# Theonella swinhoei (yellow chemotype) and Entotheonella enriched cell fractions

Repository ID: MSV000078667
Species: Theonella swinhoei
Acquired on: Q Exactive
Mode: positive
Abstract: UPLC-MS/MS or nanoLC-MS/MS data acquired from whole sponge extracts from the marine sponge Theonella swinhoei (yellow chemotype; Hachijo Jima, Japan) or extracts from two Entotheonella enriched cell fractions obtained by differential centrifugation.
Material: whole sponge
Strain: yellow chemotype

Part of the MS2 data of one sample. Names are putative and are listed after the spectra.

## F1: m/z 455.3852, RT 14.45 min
- over 20%: 70.0659 [C4H8N+] 115.0870 [C5H11N2O+]
- 5 to 20%: 116.0710 [C5H10NO2+] 116.0903
## F2: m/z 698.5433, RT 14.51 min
- over 20%: 283.2632 [C18H35O2+]
- 5 to 20%: 89.0604 [C4H9O2+] 133.0862 [C6H13O3+] 284.2669
## F3: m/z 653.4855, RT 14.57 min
- over 20%: 283.2632 [C18H35O2+] 284.2666
- 5 to 20%: 83.0498 [C5H7O+] 89.0604 [C4H9O2+] 181.0261 313.1198 369.1829
- up to 5%: 133.0861 [C6H13O3+] 227.0468 283.1107 543.1919
## F4: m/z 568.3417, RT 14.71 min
- over 20%: 86.0971 [C5H12N+] 104.1075 [C5H14NO+] 184.0735 [C5H15NO4P+]
- 5 to 20%: 60.0816 [C3H10N+] 125.0001 [C2H6O4P+] 185.0771
- up to 5%: 105.1107
## F5: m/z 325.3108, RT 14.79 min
- over 20%: 69.0707 [C5H9+]
- 5 to 20%: 57.0708 [C4H9+] 70.0741 71.0863 [C5H11+] 85.1018 [C6H13+] 89.0604 98.9847
- up to 5%: 83.0862 [C6H11+] 95.0862 [C7H11+]

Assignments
F1 (455.3852): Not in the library, but it fragments like Ornithine-C20:0 (CCCCCCCCCCCCCCCCCCCC(=O)NC(CCCN)C(=O)O) offset by +27.9949 = +CO. Formula C26H50N2O4, [M+H]+. The link is tentative.
F2 (698.5433): Likely formula C36H72O11 ([M+NH4]+, ion C36H76NO11+). Likely class: Fatty Acyls.
Possible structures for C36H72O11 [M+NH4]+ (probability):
  CCCCCCCCCCCCCCCC(=O)OCCOCCOCCOCCOCCOCCOCCOCCOCCOCC, p=0.30
  other, p=0.70
F3 (653.4855): Likely formula C34H68O11 ([M+H]+, ion C34H69O11+).
Possible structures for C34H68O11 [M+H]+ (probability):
  CCCCCCCCCCCCCCCC(=O)OCCOCCOCCOCCOCCOCCOCCOCCOCCO, p=0.44
  other, p=0.56
F4 (568.3417): LPC 22:6, C30H50NO7P, [M+H]+; lysophosphatidylcholine by its class-specific fragments.
F5 (325.3108): The ion is C21H41O2+.
